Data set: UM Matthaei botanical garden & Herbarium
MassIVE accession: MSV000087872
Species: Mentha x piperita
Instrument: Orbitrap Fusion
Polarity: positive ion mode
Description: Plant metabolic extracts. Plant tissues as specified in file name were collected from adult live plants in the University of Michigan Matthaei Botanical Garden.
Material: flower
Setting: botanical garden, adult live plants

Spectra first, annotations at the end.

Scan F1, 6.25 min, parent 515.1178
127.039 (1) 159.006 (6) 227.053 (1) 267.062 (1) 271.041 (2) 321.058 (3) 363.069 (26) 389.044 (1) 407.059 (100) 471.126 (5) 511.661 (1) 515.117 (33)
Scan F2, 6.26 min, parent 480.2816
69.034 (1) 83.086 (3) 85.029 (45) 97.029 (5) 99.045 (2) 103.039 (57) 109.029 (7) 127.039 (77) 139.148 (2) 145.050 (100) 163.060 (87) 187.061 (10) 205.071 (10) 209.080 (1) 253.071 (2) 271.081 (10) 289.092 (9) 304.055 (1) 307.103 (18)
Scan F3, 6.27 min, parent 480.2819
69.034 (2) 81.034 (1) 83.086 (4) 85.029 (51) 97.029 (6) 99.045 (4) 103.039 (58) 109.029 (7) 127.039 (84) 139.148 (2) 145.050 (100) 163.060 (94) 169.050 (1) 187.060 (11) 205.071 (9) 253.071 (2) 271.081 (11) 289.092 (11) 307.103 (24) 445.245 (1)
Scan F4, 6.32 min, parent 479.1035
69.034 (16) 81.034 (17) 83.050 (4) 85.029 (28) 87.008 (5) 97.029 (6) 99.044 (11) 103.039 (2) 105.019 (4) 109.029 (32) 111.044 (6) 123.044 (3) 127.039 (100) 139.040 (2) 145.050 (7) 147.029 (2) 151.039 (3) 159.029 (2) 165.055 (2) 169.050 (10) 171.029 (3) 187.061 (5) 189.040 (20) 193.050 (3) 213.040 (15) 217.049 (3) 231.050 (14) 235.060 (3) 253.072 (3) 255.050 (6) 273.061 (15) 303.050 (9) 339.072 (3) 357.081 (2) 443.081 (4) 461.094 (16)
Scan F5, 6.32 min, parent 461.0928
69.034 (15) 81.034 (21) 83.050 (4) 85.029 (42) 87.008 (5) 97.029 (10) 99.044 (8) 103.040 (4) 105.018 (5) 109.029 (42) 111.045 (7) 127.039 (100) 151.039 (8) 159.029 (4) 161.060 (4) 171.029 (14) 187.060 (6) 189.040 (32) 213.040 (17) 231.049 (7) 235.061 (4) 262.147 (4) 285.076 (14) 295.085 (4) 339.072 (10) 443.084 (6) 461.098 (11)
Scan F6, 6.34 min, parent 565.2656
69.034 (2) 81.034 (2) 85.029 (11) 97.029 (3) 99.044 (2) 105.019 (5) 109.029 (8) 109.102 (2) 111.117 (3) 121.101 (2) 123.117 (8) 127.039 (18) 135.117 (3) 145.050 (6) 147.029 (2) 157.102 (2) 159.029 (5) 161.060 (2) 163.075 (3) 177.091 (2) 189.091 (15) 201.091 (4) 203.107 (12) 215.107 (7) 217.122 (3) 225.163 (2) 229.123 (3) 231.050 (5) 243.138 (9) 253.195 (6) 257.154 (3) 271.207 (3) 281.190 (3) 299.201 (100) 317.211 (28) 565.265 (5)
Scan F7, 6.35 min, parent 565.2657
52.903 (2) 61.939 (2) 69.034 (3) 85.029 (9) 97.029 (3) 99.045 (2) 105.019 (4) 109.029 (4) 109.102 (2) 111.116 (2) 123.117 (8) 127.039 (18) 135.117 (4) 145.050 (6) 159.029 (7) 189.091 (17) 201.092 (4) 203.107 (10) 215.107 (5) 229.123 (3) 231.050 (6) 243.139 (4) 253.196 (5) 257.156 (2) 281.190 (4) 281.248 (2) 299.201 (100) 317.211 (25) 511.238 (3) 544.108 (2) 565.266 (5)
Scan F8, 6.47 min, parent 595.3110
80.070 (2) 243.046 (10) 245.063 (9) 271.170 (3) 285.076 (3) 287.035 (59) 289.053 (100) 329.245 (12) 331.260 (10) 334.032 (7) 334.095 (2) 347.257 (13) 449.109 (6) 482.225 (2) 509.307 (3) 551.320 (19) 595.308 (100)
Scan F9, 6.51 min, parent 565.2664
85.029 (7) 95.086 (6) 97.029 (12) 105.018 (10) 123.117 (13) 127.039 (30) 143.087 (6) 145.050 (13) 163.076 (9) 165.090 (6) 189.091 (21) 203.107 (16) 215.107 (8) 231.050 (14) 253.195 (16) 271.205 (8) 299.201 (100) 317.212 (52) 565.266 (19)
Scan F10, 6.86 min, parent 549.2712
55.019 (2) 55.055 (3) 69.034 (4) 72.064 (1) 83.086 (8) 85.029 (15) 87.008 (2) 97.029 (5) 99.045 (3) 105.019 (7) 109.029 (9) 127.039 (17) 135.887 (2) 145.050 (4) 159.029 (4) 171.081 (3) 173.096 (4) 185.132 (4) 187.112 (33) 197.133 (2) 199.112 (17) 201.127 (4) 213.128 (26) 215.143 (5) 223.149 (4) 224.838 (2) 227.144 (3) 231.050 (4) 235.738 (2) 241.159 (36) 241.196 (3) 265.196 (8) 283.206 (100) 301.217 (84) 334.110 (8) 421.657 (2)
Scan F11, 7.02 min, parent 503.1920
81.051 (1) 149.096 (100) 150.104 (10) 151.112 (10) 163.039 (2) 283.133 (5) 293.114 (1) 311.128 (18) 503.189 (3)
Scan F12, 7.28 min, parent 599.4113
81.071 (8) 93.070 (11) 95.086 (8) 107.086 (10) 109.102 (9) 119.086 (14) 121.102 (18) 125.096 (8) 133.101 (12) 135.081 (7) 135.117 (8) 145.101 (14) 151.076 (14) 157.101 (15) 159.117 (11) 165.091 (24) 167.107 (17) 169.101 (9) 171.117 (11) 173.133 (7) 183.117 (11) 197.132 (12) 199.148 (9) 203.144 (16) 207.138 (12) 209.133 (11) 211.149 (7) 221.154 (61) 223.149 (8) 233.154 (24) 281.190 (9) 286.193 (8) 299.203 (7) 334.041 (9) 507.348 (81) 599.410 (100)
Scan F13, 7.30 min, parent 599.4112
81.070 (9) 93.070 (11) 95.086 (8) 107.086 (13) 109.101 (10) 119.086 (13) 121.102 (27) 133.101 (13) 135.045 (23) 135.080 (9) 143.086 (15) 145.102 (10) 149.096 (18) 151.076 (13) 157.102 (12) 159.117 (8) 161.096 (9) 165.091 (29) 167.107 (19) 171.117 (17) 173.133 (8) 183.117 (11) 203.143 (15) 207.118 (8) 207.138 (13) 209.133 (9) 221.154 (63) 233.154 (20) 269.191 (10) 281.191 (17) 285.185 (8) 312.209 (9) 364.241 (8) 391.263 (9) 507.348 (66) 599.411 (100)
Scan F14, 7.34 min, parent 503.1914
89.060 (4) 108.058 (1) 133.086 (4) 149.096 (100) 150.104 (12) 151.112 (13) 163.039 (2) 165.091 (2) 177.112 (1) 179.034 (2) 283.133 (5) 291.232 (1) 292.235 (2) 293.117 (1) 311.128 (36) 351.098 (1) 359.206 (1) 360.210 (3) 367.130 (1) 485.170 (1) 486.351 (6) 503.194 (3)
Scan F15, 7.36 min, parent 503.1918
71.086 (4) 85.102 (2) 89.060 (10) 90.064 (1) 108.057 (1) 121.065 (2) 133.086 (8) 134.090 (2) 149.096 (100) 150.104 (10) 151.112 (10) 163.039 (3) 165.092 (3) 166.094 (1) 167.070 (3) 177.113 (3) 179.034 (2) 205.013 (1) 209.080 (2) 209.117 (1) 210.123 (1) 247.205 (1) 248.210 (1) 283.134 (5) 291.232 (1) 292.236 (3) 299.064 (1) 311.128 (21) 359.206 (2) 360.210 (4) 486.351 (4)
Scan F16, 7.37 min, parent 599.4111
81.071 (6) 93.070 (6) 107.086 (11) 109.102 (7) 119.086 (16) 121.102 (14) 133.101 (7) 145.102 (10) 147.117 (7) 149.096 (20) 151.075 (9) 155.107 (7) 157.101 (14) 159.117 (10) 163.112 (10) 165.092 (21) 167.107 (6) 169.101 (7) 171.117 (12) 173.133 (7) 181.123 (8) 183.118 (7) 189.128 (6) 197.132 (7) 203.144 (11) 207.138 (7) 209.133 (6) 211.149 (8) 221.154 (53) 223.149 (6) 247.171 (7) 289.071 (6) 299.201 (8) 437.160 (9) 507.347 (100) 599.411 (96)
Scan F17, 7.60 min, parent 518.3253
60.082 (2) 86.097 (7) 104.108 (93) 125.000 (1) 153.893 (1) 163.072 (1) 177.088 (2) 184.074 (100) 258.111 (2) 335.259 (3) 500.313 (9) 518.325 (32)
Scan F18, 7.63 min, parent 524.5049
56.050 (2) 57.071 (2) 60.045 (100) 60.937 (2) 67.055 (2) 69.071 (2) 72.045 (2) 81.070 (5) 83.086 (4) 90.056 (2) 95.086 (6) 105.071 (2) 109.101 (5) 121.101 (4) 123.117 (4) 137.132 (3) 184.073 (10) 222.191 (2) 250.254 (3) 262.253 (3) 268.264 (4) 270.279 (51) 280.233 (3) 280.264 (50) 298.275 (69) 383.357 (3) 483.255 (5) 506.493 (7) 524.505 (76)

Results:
F1 (515.1178): C23H24NaO12+; most likely C23H24O12 as [M+Na]+. No structure assigned.
Fragment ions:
m/z 515.117 C23H24NaO12+ precursor
m/z 471.126 C22H24NaO10+ loss of CO2
m/z 407.059 C16H16NaO11+ loss of C7H8O
m/z 363.069 C15H16NaO9+ loss of C8H8O3
m/z 159.006 C7H4NaO3+
F2 (480.2816): C22H42NO10+; most likely C22H38O10 as [M+NH4]+. No structure assigned.
Fragment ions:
m/z 307.103 C12H19O9+ loss of C10H23NO
m/z 205.071 C8H13O6+
m/z 187.061 C8H11O5+
m/z 163.060 C6H11O5+
m/z 145.050 C6H9O4+
m/z 127.039 C6H7O3+
m/z 109.029 C6H5O2+
m/z 103.039 C4H7O3+
m/z 97.029 C5H5O2+
m/z 85.029 C4H5O2+
F3 (480.2819): C22H42NO10+; most likely C22H38O10 as [M+NH4]+. No structure assigned.
Fragment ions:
m/z 307.103 C12H19O9+ loss of C10H23NO
m/z 205.071 C8H13O6+
m/z 187.060 C8H11O5+
m/z 163.060 C6H11O5+
m/z 145.050 C6H9O4+
m/z 127.039 C6H7O3+
m/z 109.029 C6H5O2+
m/z 103.039 C4H7O3+
m/z 99.045 C5H7O2+
m/z 97.029 C5H5O2+
m/z 85.029 C4H5O2+
m/z 83.086 C6H11+
F4 (479.1035): Best ion formula, uncertain: C18H23O15+.
Fragment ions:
m/z 461.094 C18H21O14+ loss of H2O
m/z 303.050 C15H11O7+ loss of C3H12O8
m/z 273.061 C11H13O8+
m/z 255.050 C11H11O7+
m/z 231.050 C9H11O7+
m/z 213.040 C9H9O6+
m/z 189.040 C7H9O6+
m/z 187.061 C8H11O5+
m/z 169.050 C8H9O4+
m/z 145.050 C6H9O4+
m/z 127.039 C6H7O3+
m/z 111.044 C6H7O2+
m/z 109.029 C6H5O2+
m/z 105.019 C3H5O4+
m/z 99.044 C5H7O2+
m/z 97.029 C5H5O2+
m/z 87.008 C3H3O3+
m/z 85.029 C4H5O2+
m/z 83.050 C5H7O+
m/z 81.034 C5H5O+
m/z 69.034 C4H5O+
F5 (461.0928): Best ion formula, uncertain: C18H21O14+.
Fragment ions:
m/z 461.098 C18H21O14+ precursor
m/z 443.084 C18H19O13+ loss of H2O
m/z 339.072 C15H15O9+ loss of C3H6O5
m/z 285.076 C16H13O5+ loss of C2H8O9
m/z 235.061 C12H11O5+
m/z 213.040 C9H9O6+
m/z 189.040 C7H9O6+
m/z 187.060 C8H11O5+
m/z 171.029 C7H7O5+
m/z 151.039 C8H7O3+
m/z 127.039 C6H7O3+
m/z 111.045 C6H7O2+
m/z 109.029 C6H5O2+
m/z 105.018 C3H5O4+
m/z 103.040 C4H7O3+
m/z 99.044 C5H7O2+
m/z 97.029 C5H5O2+
m/z 87.008 C3H3O3+
m/z 85.029 C4H5O2+
m/z 81.034 C5H5O+
m/z 69.034 C4H5O+
F6 (565.2656): C29H41O11+; most likely C29H40O11 as [M+H]+. No structure assigned. Class: Prenol lipids.
Fragment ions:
m/z 565.265 C29H41O11+ precursor
m/z 317.211 C20H29O3+
m/z 299.201 C20H27O2+
m/z 253.195 C19H25+
m/z 243.138 C16H19O2+
m/z 231.050 C9H11O7+
m/z 215.107 C14H15O2+
m/z 203.107 C13H15O2+
m/z 201.091 C13H13O2+
m/z 189.091 C12H13O2+
m/z 159.029 C6H7O5+
m/z 145.050 C6H9O4+
m/z 127.039 C6H7O3+
m/z 123.117 C9H15+
m/z 109.029 C6H5O2+
m/z 105.019 C3H5O4+
m/z 85.029 C4H5O2+
F7 (565.2657): C29H41O11+; most likely C29H40O11 as [M+H]+. No structure assigned. Class: Prenol lipids.
Fragment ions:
m/z 565.266 C29H41O11+ precursor
m/z 317.211 C20H29O3+
m/z 299.201 C20H27O2+
m/z 281.190 C20H25O+
m/z 253.196 C19H25+
m/z 243.139 C16H19O2+
m/z 231.050 C9H11O7+
m/z 215.107 C14H15O2+
m/z 203.107 C13H15O2+
m/z 189.091 C12H13O2+
m/z 159.029 C6H7O5+
m/z 145.050 C6H9O4+
m/z 127.039 C6H7O3+
m/z 123.117 C9H15+
m/z 105.019 C3H5O4+
m/z 85.029 C4H5O2+
F8 (595.3110): C29H48NaO11+; most likely C29H48O11 as [M+Na]+. No structure assigned. Class: Prenol lipids.
Fragment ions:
m/z 595.308 C29H48NaO11+ precursor
m/z 551.320 C28H48NaO9+ loss of CO2
m/z 347.257 C20H36NaO3+
m/z 331.260 C20H36NaO2+
m/z 329.245 C20H34NaO2+
m/z 289.053 C9H14NaO9+
m/z 245.063 C8H14NaO7+
F9 (565.2664): C29H41O11+; most likely C29H40O11 as [M+H]+. No structure assigned. Class: Prenol lipids.
Fragment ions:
m/z 565.266 C29H41O11+ precursor
m/z 317.212 C20H29O3+
m/z 299.201 C20H27O2+
m/z 271.205 C19H27O+
m/z 253.195 C19H25+
m/z 231.050 C9H11O7+
m/z 215.107 C14H15O2+
m/z 203.107 C13H15O2+
m/z 189.091 C12H13O2+
m/z 165.090 C10H13O2+
m/z 163.076 C10H11O2+
m/z 145.050 C6H9O4+
m/z 143.087 C11H11+
m/z 127.039 C6H7O3+
m/z 123.117 C9H15+
m/z 105.018 C3H5O4+
m/z 97.029 C5H5O2+
m/z 95.086 C7H11+
m/z 85.029 C4H5O2+
F10 (549.2712): C29H41O10+; most likely C29H40O10 as [M+H]+. No structure assigned. Class: Prenol lipids.
Fragment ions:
m/z 301.217 C20H29O2+
m/z 283.206 C20H27O+
m/z 265.196 C20H25+
m/z 241.159 C17H21O+
m/z 231.050 C9H11O7+
m/z 223.149 C17H19+
m/z 215.143 C15H19O+
m/z 213.128 C15H17O+
m/z 201.127 C14H17O+
m/z 199.112 C14H15O+
m/z 187.112 C13H15O+
m/z 185.132 C14H17+
m/z 159.029 C6H7O5+
m/z 145.050 C6H9O4+
m/z 127.039 C6H7O3+
m/z 109.029 C6H5O2+
m/z 105.019 C3H5O4+
m/z 97.029 C5H5O2+
m/z 85.029 C4H5O2+
m/z 83.086 C6H11+
F11 (503.1920): Best ion formula, uncertain: C26H31O10+.
Fragment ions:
m/z 503.189 C26H31O10+ precursor
m/z 311.128 C19H19O4+ loss of C7H12O6
m/z 283.133 C18H19O3+
m/z 151.112 C10H15O+
m/z 150.104 C10H14O+•
m/z 149.096 C10H13O+
F12 (599.4113): Ion formula C40H55O4+; adduct and structure open. Class: Prenol lipids.
Fragment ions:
m/z 599.410 C40H55O4+ precursor
m/z 507.348 C33H47O4+ loss of C7H8
m/z 299.203 C20H27O2+
m/z 281.190 C20H25O+
m/z 233.154 C15H21O2+
m/z 223.149 C17H19+
m/z 221.154 C14H21O2+
m/z 211.149 C16H19+
m/z 209.133 C16H17+
m/z 207.138 C13H19O2+
m/z 203.144 C14H19O+
m/z 199.148 C15H19+
m/z 197.132 C15H17+
m/z 183.117 C14H15+
m/z 173.133 C13H17+
m/z 171.117 C13H15+
m/z 169.101 C13H13+
m/z 167.107 C10H15O2+
m/z 165.091 C10H13O2+
m/z 159.117 C12H15+
m/z 157.101 C12H13+
m/z 151.076 C9H11O2+
m/z 145.101 C11H13+
m/z 135.117 C10H15+
m/z 135.081 C9H11O+
m/z 133.101 C10H13+
m/z 125.096 C8H13O+
m/z 121.102 C9H13+
m/z 119.086 C9H11+
m/z 109.102 C8H13+
m/z 107.086 C8H11+
m/z 95.086 C7H11+
m/z 93.070 C7H9+
m/z 81.071 C6H9+
F13 (599.4112): Ion formula C40H55O4+; adduct and structure open. Class: Prenol lipids.
Fragment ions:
m/z 599.411 C40H55O4+ precursor
m/z 507.348 C33H47O4+ loss of C7H8
m/z 391.263 C27H35O2+
m/z 364.241 C25H32O2+•
m/z 312.209 C21H28O2+•
m/z 285.185 C19H25O2+
m/z 281.191 C20H25O+
m/z 269.191 C19H25O+
m/z 233.154 C15H21O2+
m/z 221.154 C14H21O2+
m/z 209.133 C16H17+
m/z 207.138 C13H19O2+
m/z 207.118 C16H15+
m/z 203.143 C14H19O+
m/z 183.117 C14H15+
m/z 173.133 C13H17+
m/z 171.117 C13H15+
m/z 167.107 C10H15O2+
m/z 165.091 C10H13O2+
m/z 161.096 C11H13O+
m/z 159.117 C12H15+
m/z 157.102 C12H13+
m/z 151.076 C9H11O2+
m/z 149.096 C10H13O+
m/z 145.102 C11H13+
m/z 143.086 C11H11+
m/z 135.080 C9H11O+
m/z 135.045 C8H7O2+
m/z 133.101 C10H13+
m/z 121.102 C9H13+
m/z 119.086 C9H11+
m/z 109.101 C8H13+
m/z 107.086 C8H11+
m/z 95.086 C7H11+
m/z 93.070 C7H9+
m/z 81.070 C6H9+
F14 (503.1914): Best ion formula, uncertain: C26H31O10+.
Fragment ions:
m/z 503.194 C26H31O10+ precursor
m/z 311.128 C19H19O4+ loss of C7H12O6
m/z 283.133 C18H19O3+
m/z 151.112 C10H15O+
m/z 150.104 C10H14O+•
m/z 149.096 C10H13O+
m/z 89.060 C4H9O2+
F15 (503.1918): Best ion formula, uncertain: C26H31O10+.
Fragment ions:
m/z 311.128 C19H19O4+ loss of C7H12O6
m/z 283.134 C18H19O3+
m/z 151.112 C10H15O+
m/z 149.096 C10H13O+
m/z 133.086 C6H13O3+
m/z 89.060 C4H9O2+
m/z 71.086 C5H11+
F16 (599.4111): Ion formula C40H55O4+; adduct and structure open. Class: Prenol lipids.
Fragment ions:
m/z 599.411 C40H55O4+ precursor
m/z 507.347 C33H47O4+ loss of C7H8
m/z 299.201 C20H27O2+
m/z 247.171 C16H23O2+
m/z 223.149 C17H19+
m/z 221.154 C14H21O2+
m/z 211.149 C16H19+
m/z 209.133 C16H17+
m/z 207.138 C13H19O2+
m/z 203.144 C14H19O+
m/z 197.132 C15H17+
m/z 189.128 C13H17O+
m/z 183.118 C14H15+
m/z 181.123 C11H17O2+
m/z 173.133 C13H17+
m/z 171.117 C13H15+
m/z 169.101 C13H13+
m/z 167.107 C10H15O2+
m/z 165.092 C10H13O2+
m/z 163.112 C11H15O+
m/z 159.117 C12H15+
m/z 157.101 C12H13+
m/z 155.107 C9H15O2+
m/z 151.075 C9H11O2+
m/z 149.096 C10H13O+
m/z 147.117 C11H15+
m/z 145.102 C11H13+
m/z 133.101 C10H13+
m/z 121.102 C9H13+
m/z 119.086 C9H11+
m/z 109.102 C8H13+
m/z 107.086 C8H11+
m/z 93.070 C7H9+
m/z 81.071 C6H9+
F17 (518.3253): Lipid: LPC 18:3 (C26H48NO7P, [M+H]+). The chain is known only by its carbons and double bonds.
Fragment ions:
m/z 518.325 C26H49NO7P+ precursor
m/z 500.313 C26H47NO6P+ loss of H2O
m/z 184.074 C5H15NO4P+
m/z 104.108 C5H14NO+
m/z 86.097 C5H12N+
F18 (524.5049): Ion formula C33H66NO3+; adduct and structure open. Class: Sphingolipids.
Fragment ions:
m/z 524.505 C33H66NO3+ precursor
m/z 506.493 C33H64NO2+ loss of H2O
m/z 298.275 C18H36NO2+
m/z 280.264 C18H34NO+
m/z 270.279 C17H36NO+
m/z 109.101 C8H13+
m/z 95.086 C7H11+
m/z 83.086 C6H11+
m/z 81.070 C6H9+
m/z 60.045 C2H6NO+
